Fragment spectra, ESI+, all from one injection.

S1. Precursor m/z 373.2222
67.055 (488, C5H7+), 71.086 (989, C5H11+), 95.086 (348, C7H11+), 97.101 (445, C7H13+), 99.081 (724, C6H11O+), 107.086 (331, C8H11+), 109.101 (999, C8H13+), 125.096 (658, C8H13O+), 173.118 (996, C9H17O3+), 189.112 (552, C9H17O4+ (loss of C10H16O3))
Call: The ion is C19H33O7+. Another ion of the same compound would help confirm this. Estimated probability 0.92. It comes off at 297 s.

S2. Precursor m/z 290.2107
81.070 (82, C6H9+), 93.070 (59, C7H9+ (loss of C11H19NO2)), 95.085 (69, C7H11+ (loss of C11H17NO2)), 119.086 (60, C9H11+ (loss of C9H17NO2)), 121.101 (69, C9H13+ (loss of C9H15NO2)), 145.101 (64, C11H13+ (loss of C7H15NO2)), 149.096 (58, C10H13O+ (loss of C8H15NO)), 272.200 (155, C18H26NO+ (loss of H2O)), 281.158 (64), 290.211 (999, C18H28NO2+ precursor)
Call: The ion is C18H28NO2+. Estimated probability 1.00. It comes off at 300 s.

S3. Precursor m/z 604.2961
95.049 (467, C6H7O+), 105.070 (173, C8H9+), 117.070 (181, C9H9+), 129.070 (210, C10H9+), 143.085 (405, C11H11+), 145.101 (147, C11H13+), 169.101 (321, C13H13+), 185.133 (208, C14H17+), 227.143 (999, C16H19O+), 287.165 (139, C18H23O3+)
Call: C28H46NO13+; most likely C28H42O13 as [M+NH4]+. No structure assigned. Estimated probability 0.99. It comes off at 300 s.

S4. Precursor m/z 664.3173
79.055 (224, C6H7+), 83.049 (419, C5H7O+), 95.049 (821, C6H7O+), 129.070 (225, C10H9+), 169.101 (778, C13H13+), 183.117 (232, C14H15+), 185.133 (330, C14H17+), 209.133 (274, C16H17+), 227.144 (999, C16H19O+), 287.164 (398, C18H23O3+)
Call: C30H50NO15+; most likely C30H46O15 as [M+NH4]+. No structure assigned. Estimated probability 0.91. It comes off at 300 s.

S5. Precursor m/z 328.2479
81.070 (62, C6H9+), 109.101 (81, C8H13+), 156.139 (58, C9H18NO+ (loss of C9H16O3)), 182.154 (104, C11H20NO+ (loss of C7H14O3)), 200.165 (132, C11H22NO2+ (loss of C7H12O2)), 210.149 (284, C12H20NO2+ (loss of C6H14O2)), 228.160 (999, C12H22NO3+ (loss of C6H12O)), 229.162 (60), 310.238 (105, C18H32NO3+ (loss of H2O)), 328.249 (515, C18H34NO4+ precursor)
Call: The ion is C18H34NO4+. Estimated probability 0.99. It comes off at 301 s.

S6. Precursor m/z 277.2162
67.055 (217, C5H7+), 81.070 (303, C6H9+ (loss of C12H20O2)), 93.070 (396, C7H9+ (loss of C11H20O2)), 95.086 (264, C7H11+ (loss of C11H18O2)), 107.085 (330, C8H11+ (loss of C10H18O2)), 121.101 (334, C9H13+ (loss of C9H16O2)), 133.101 (208, C10H13+ (loss of C8H16O2)), 135.117 (233, C10H15+ (loss of C8H14O2)), 149.133 (192, C11H17+ (loss of C7H12O2)), 277.216 (999, C18H29O2+ precursor)
Call: The ion is C18H29O2+. Estimated probability 1.00. It comes off at 302 s.

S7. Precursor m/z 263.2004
67.055 (242, C5H7+ (loss of C12H20O2)), 79.054 (229, C6H7+ (loss of C11H20O2)), 81.070 (232, C6H9+ (loss of C11H18O2)), 93.070 (349, C7H9+ (loss of C10H18O2)), 95.086 (169, C7H11+ (loss of C10H16O2)), 107.086 (301, C8H11+ (loss of C9H16O2)), 121.101 (894, C9H13+ (loss of C8H14O2)), 135.117 (679, C10H15+ (loss of C7H12O2)), 149.133 (149, C11H17+ (loss of C6H10O2)), 263.201 (999, C17H27O2+ precursor)
Call: The ion is C17H27O2+. Estimated probability 1.00. It comes off at 305 s.

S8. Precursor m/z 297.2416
57.070 (455, C4H9+), 67.055 (654, C5H7+), 69.070 (415, C5H9+), 81.070 (999, C6H9+), 93.070 (452, C7H9+), 95.086 (946, C7H11+), 107.086 (558, C8H11+ (loss of C10H22O3)), 109.101 (558, C8H13+ (loss of C10H20O3)), 135.117 (443, C10H15+ (loss of C8H18O3)), 279.232 (704, C18H31O2+ (loss of H2O))
Call: The ion is C18H33O3+. Estimated probability 1.00. It comes off at 307 s.

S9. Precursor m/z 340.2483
71.086 (99, C5H11+), 99.081 (92, C6H11O+), 100.112 (110, C6H14N+), 154.122 (89, C9H16NO+ (loss of C10H18O3)), 168.138 (149, C10H18NO+ (loss of C9H16O3)), 169.122 (97, C10H17O2+ (loss of C9H17NO2)), 195.099 (110), 224.165 (95, C13H22NO2+ (loss of C6H12O2)), 322.238 (91, C19H32NO3+ (loss of H2O)), 340.249 (999, C19H34NO4+ precursor)
Call: The ion is C19H34NO4+. Estimated probability 0.99. It comes off at 315 s.

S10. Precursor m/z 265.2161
67.055 (910, C5H7+ (loss of C12H22O2)), 69.070 (112, C5H9+ (loss of C12H20O2)), 81.070 (999, C6H9+ (loss of C11H20O2)), 93.070 (135, C7H9+ (loss of C10H20O2)), 95.086 (640, C7H11+ (loss of C10H18O2)), 107.086 (168, C8H11+ (loss of C9H18O2)), 109.101 (463, C8H13+ (loss of C9H16O2)), 123.117 (602, C9H15+ (loss of C8H14O2)), 173.133 (130), 265.216 (817, C17H29O2+ precursor)
Call: The ion is C17H29O2+. Estimated probability 1.00. It comes off at 317 s.

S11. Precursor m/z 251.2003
67.055 (371, C5H7+ (loss of C11H20O2)), 81.070 (546, C6H9+ (loss of C10H18O2)), 93.070 (433, C7H9+ (loss of C9H18O2)), 95.086 (566, C7H11+ (loss of C9H16O2)), 97.065 (314, C6H9O+ (loss of C10H18O)), 98.984 (434), 107.086 (328, C8H11+ (loss of C8H16O2)), 109.102 (365, C8H13+ (loss of C8H14O2)), 135.117 (337, C10H15+ (loss of C6H12O2)), 251.201 (999, C16H27O2+ precursor)
Call: The ion is C16H27O2+. Class: Fatty Acyls. Estimated probability 1.00. It comes off at 317 s.

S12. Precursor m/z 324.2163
81.070 (376, C6H9+), 93.070 (296, C7H9+), 95.086 (316, C7H11+), 105.070 (255, C8H9+), 107.086 (273, C8H11+), 109.101 (219, C8H13+), 123.117 (138, C9H15+), 153.091 (275, C9H13O2+ (loss of C9H17NO2)), 306.207 (213, C18H28NO3+ (loss of H2O)), 324.217 (999, C18H30NO4+ precursor)
Call: The ion is C18H30NO4+. Estimated probability 0.99. It comes off at 323 s.

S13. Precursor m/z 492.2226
59.050 (356, C3H7O+), 105.033 (151, C7H5O+), 109.101 (60, C8H13+), 117.091 (189, C6H13O2+), 125.096 (40, C8H13O+), 149.060 (999, C9H9O2+), 163.075 (132, C10H11O2+), 193.086 (204, C11H13O3+), 290.212 (102, C18H28NO2+), 291.214 (143)
Call: C25H34NO9+; most likely C25H30O9 as [M+NH4]+. No structure assigned. Estimated probability 0.94. It comes off at 326 s.

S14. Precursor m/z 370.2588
81.070 (197, C6H9+), 95.086 (222, C7H11+), 154.123 (243, C9H16NO+), 170.118 (399, C9H16NO2+), 172.133 (606, C9H18NO2+ (loss of C11H18O3)), 200.165 (226, C11H22NO2+ (loss of C9H14O3)), 308.257 (189, C19H34NO2+ (loss of CH2O3)), 326.269 (376, C19H36NO3+ (loss of CO2)), 334.237 (216, C20H32NO3+ (loss of 2 H2O)), 370.260 (999, C20H36NO5+ precursor)
Call: Tentative composition C20H36NO5+. Estimated probability 0.61. It comes off at 327 s.

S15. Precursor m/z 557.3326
55.055 (225, C4H7+), 83.086 (254, C6H11+), 97.101 (764, C7H13+), 107.086 (225, C8H11+), 125.096 (999, C8H13O+), 143.106 (147, C8H15O2+), 153.091 (209, C9H13O2+), 189.112 (712, C9H17O4+), 227.128 (330, C12H19O4+), 369.227 (153, C20H33O6+ (loss of C9H16O4))
Call: The ion is C29H49O10+. Estimated probability 0.91. It comes off at 329 s.

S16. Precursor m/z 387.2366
55.055 (344, C4H7+), 67.055 (207, C5H7+), 81.070 (189, C6H9+), 83.086 (486, C6H11+), 97.101 (999, C7H13+), 107.086 (304, C8H11+), 115.087 (547), 125.096 (903, C8H13O+), 189.113 (525, C9H17O4+ (loss of C11H18O3)), 387.238 (358, C20H35O7+ precursor)
Call: The ion is C20H35O7+. Estimated probability 1.00. It comes off at 330 s.

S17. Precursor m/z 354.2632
81.070 (151, C6H9+), 95.086 (244, C7H11+), 99.044 (246, C5H7O2+), 109.102 (188, C8H13+), 154.123 (268, C9H16NO+), 172.134 (342, C9H18NO2+ (loss of C11H18O2)), 182.154 (262, C11H20NO+ (loss of C9H16O3)), 228.160 (161, C12H22NO3+ (loss of C8H14O)), 336.253 (95, C20H34NO3+ (loss of H2O)), 354.265 (999, C20H36NO4+ precursor)
Call: The ion is C20H36NO4+. Estimated probability 0.99. It comes off at 330 s.

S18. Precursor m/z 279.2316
67.055 (637, C5H7+), 71.086 (283, C5H11+), 81.070 (999, C6H9+ (loss of C12H22O2)), 95.086 (914, C7H11+ (loss of C11H20O2)), 107.086 (231, C8H11+ (loss of C10H20O2)), 109.101 (474, C8H13+ (loss of C10H18O2)), 113.096 (253, C7H13O+ (loss of C11H18O)), 121.101 (252, C9H13+ (loss of C9H18O2)), 123.117 (270, C9H15+ (loss of C9H16O2)), 279.231 (964, C18H31O2+ precursor)
Call: The ion is C18H31O2+. Class: Fatty Acyls. Estimated probability 1.00. It comes off at 333 s.

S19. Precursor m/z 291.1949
57.070 (765, C4H9+), 67.055 (215, C5H7+), 85.065 (726, C5H9O+), 95.049 (205, C6H7O+ (loss of C12H20O2)), 109.101 (232, C8H13+ (loss of C10H14O3)), 137.096 (239, C9H13O+ (loss of C9H14O2)), 207.138 (251, C13H19O2+ (loss of C5H8O)), 245.190 (207, C17H25O+ (loss of CH2O2)), 273.185 (283, C18H25O2+ (loss of H2O)), 291.195 (999, C18H27O3+ precursor)
Call: The ion is C18H27O3+. Estimated probability 0.99. It comes off at 338 s.

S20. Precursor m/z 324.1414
71.086 (167, C5H11+), 81.070 (288, C6H9+), 95.086 (194, C7H11+), 123.117 (444, C9H15+), 153.091 (155, C9H13O2+ (loss of C5H10NNaO4)), 155.032 (999, C5H8NaO4+ (loss of C9H15NO2)), 159.077 (188), 277.141 (595), 278.212 (216), 324.142 (266, C14H23NNaO6+ precursor)
Call: C14H23NNaO6+; most likely C14H23NO6 as [M+Na]+. No structure assigned. Estimated probability 0.91. It comes off at 338 s.

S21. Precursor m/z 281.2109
67.055 (190, C5H7+), 71.086 (390, C5H11+), 93.070 (165, C7H9+ (loss of C10H20O3)), 95.086 (170, C7H11+ (loss of C10H18O3)), 99.081 (276, C6H11O+ (loss of C11H18O2)), 109.101 (177, C8H13+ (loss of C9H16O3)), 137.096 (186, C9H13O+ (loss of C8H16O2)), 151.112 (462, C10H15O+ (loss of C7H14O2)), 263.201 (653, C17H27O2+ (loss of H2O)), 281.211 (999, C17H29O3+ precursor)
Call: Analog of FA 18:3;O; mass difference -14.0157, -CH2. That gives C17H28O3 ([M+H]+). Reads as one CH2 fewer (demethylated form or lower homolog). The formula is firmer than the structure. It comes off at 339 s.

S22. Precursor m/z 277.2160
67.055 (253, C5H7+), 81.070 (295, C6H9+ (loss of C12H20O2)), 93.070 (440, C7H9+ (loss of C11H20O2)), 95.086 (244, C7H11+ (loss of C11H18O2)), 107.086 (325, C8H11+ (loss of C10H18O2)), 119.086 (194, C9H11+ (loss of C9H18O2)), 121.101 (219, C9H13+ (loss of C9H16O2)), 135.117 (259, C10H15+ (loss of C8H14O2)), 149.132 (199, C11H17+ (loss of C7H12O2)), 277.216 (999, C18H29O2+ precursor)
Call: The ion is C18H29O2+. Estimated probability 1.00. It comes off at 343 s.

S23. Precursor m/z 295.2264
69.070 (557, C5H9+), 81.070 (630, C6H9+), 83.086 (413, C6H11+), 93.070 (519, C7H9+), 95.086 (542, C7H11+), 107.085 (417, C8H11+ (loss of C10H20O3)), 123.080 (453, C8H11O+ (loss of C10H20O2)), 153.128 (408, C10H17O+ (loss of C8H14O2)), 277.217 (999, C18H29O2+ (loss of H2O)), 295.227 (786, C18H31O3+ precursor)
Call: The ion is C18H31O3+. Estimated probability 1.00. It comes off at 344 s.

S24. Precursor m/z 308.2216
81.034 (91, C5H5O+), 95.086 (71, C7H11+), 105.034 (104, C7H5O+), 137.096 (96, C9H13O+ (loss of C9H17NO2)), 154.123 (77, C9H16NO+ (loss of C9H14O2)), 197.013 (55), 267.016 (54), 280.227 (165, C17H30NO2+ (loss of CO)), 290.211 (127, C18H28NO2+ (loss of H2O)), 308.222 (999, C18H30NO3+ precursor)
Call: The ion is C18H30NO3+. Estimated probability 0.94. It comes off at 348 s.

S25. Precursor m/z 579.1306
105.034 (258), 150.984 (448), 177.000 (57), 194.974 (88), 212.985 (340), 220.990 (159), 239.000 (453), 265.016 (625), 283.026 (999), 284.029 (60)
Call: No confident match or formula. It comes off at 349 s.

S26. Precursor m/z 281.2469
55.055 (347, C4H7+), 57.070 (585, C4H9+), 67.055 (492, C5H7+), 69.070 (870, C5H9+), 71.086 (584, C5H11+), 81.070 (965, C6H9+), 83.086 (822, C6H11+ (loss of C12H22O2)), 95.086 (999, C7H11+ (loss of C11H22O2)), 97.101 (623, C7H13+ (loss of C11H20O2)), 109.101 (619, C8H13+ (loss of C10H20O2))
Call: The ion is C18H33O2+. Estimated probability 1.00. It comes off at 350 s.

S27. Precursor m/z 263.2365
67.055 (244, C5H7+ (loss of C13H24O)), 81.070 (496, C6H9+ (loss of C12H22O)), 95.086 (592, C7H11+ (loss of C11H20O)), 109.101 (414, C8H13+ (loss of C10H18O)), 121.101 (237, C9H13+ (loss of C9H18O)), 123.117 (196, C9H15+ (loss of C9H16O)), 133.101 (269, C10H13+ (loss of C8H18O)), 147.117 (227, C11H15+ (loss of C7H16O)), 245.227 (619, C18H29+ (loss of H2O)), 263.237 (999, C18H31O+ precursor)
Call: The ion is C18H31O+. Estimated probability 1.00. It comes off at 352 s.

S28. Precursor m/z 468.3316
97.101 (109, C7H13+), 100.112 (209, C6H14N+), 126.128 (424, C8H16N+), 154.123 (126, C9H16NO+), 172.133 (125, C9H18NO2+), 198.149 (171, C11H20NO2+), 278.211 (127, C17H28NO2+ (loss of C9H18O4)), 280.227 (223, C17H30NO2+ (loss of C9H16O4)), 296.222 (144, C17H30NO3+ (loss of C9H16O3)), 468.332 (999, C26H46NO6+ precursor)
Call: Tentative composition C26H46NO6+. Estimated probability 0.81. It comes off at 353 s.

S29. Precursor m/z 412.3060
67.055 (54, C5H7+), 81.070 (105, C6H9+), 95.086 (195, C7H11+), 109.101 (85, C8H13+), 123.080 (62, C8H11O+), 149.060 (245, C9H9O2+), 376.286 (74, C23H38NO3+ (loss of 2 H2O)), 389.197 (64), 394.297 (101), 412.307 (999, C23H42NO5+ precursor)
Call: Tentative composition C23H42NO5+. Estimated probability 0.79. It comes off at 354 s.

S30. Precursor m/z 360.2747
60.045 (408, C2H6NO+), 88.039 (88, C3H6NO2+), 106.050 (999, C3H8NO3+), 342.265 (28)
Call: C19H38NO5+; most likely C19H37NO5 as [M+H]+. No structure assigned. Estimated probability 0.99. It comes off at 355 s.
Possible structures for C19H37NO5 [M+H]+ (probability): O=C(CCCCCCCCCCCCCCCO)NC(CO)C(=O)O (in silico), p=10% | 3-hydroxyhexadecanoyl serine, CCCCCCCCCCCCCC(O)CC(=O)NC(CO)C(=O)O (in silico), p=4% | not listed, p=86%

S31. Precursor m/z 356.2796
81.070 (164, C6H9+), 95.086 (195, C7H11+), 128.143 (999, C8H18N+), 142.159 (160, C9H20N+), 170.154 (145, C10H20NO+ (loss of C10H18O3)), 261.222 (196, C18H29O+ (loss of C2H9NO3)), 278.247 (144, C18H32NO+ (loss of C2H6O3)), 296.259 (463, C18H34NO2+ (loss of C2H4O2)), 338.270 (157, C20H36NO3+ (loss of H2O)), 356.280 (707, C20H38NO4+ precursor)
Call: C20H38NO4+; most likely C20H37NO4 as [M+H]+. No structure assigned. Estimated probability 0.81. It comes off at 357 s.

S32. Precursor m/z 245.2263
81.070 (165, C6H9+ (loss of C12H20)), 91.054 (165, C7H7+ (loss of C11H22)), 95.086 (182, C7H11+ (loss of C11H18)), 105.070 (169, C8H9+ (loss of C10H20)), 119.086 (279, C9H11+ (loss of C9H18)), 121.101 (175, C9H13+ (loss of C9H16)), 133.101 (393, C10H13+ (loss of C8H16)), 147.117 (265, C11H15+ (loss of C7H14)), 161.133 (256, C12H17+ (loss of C6H12)), 245.227 (999, C18H29+ precursor)
Call: The ion is C18H29+. Estimated probability 1.00. It comes off at 358 s.

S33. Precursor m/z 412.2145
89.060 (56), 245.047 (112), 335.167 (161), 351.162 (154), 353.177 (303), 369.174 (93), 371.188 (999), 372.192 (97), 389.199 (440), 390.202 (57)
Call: Unassigned. It comes off at 359 s.

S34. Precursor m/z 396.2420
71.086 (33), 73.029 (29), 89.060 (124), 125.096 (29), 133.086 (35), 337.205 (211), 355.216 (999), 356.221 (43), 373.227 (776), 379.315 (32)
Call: No annotation. It comes off at 359 s.

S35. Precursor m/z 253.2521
57.070 (844, C4H9+ (loss of C13H24O)), 67.055 (264, C5H7+ (loss of C12H26O)), 71.086 (999, C5H11+ (loss of C12H22O)), 81.070 (829, C6H9+ (loss of C11H24O)), 95.086 (714, C7H11+ (loss of C10H22O)), 109.101 (354, C8H13+ (loss of C9H20O)), 123.117 (318, C9H15+ (loss of C8H18O)), 141.127 (400, C9H17O+ (loss of C8H16)), 155.143 (257, C10H19O+ (loss of C7H14)), 253.253 (340, C17H33O+ precursor)
Call: The ion is C17H33O+. Estimated probability 1.00. It comes off at 360 s.

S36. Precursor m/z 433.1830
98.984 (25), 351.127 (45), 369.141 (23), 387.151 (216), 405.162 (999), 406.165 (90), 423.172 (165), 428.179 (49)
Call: Not annotated. It comes off at 367 s.

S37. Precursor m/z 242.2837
50.949 (16), 57.070 (417, C4H9+ (loss of C12H27N)), 71.086 (354, C5H11+ (loss of C11H25N)), 73.029 (23), 85.101 (265, C6H13+ (loss of C10H23N)), 85.999 (20), 166.855 (22), 242.284 (999, C16H36N+ precursor)
Call: The ion is C16H36N+. Estimated probability 1.00. It comes off at 368 s.

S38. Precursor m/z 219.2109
81.070 (367, C6H9+ (loss of C10H18)), 93.070 (303, C7H9+ (loss of C9H18)), 95.086 (305, C7H11+ (loss of C9H16)), 107.086 (475, C8H11+ (loss of C8H16)), 109.101 (182, C8H13+ (loss of C8H14)), 121.101 (631, C9H13+ (loss of C7H14)), 135.117 (558, C10H15+ (loss of C6H12)), 149.132 (453, C11H17+ (loss of C5H10)), 163.148 (289, C12H19+ (loss of C4H8)), 219.211 (999, C16H27+ precursor)
Call: The ion is C16H27+. Estimated probability 1.00. It comes off at 369 s.

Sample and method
Instrument: Q Exactive
Method: C18 RP-UHPLC Q Exactive positive
Run type: blank
Data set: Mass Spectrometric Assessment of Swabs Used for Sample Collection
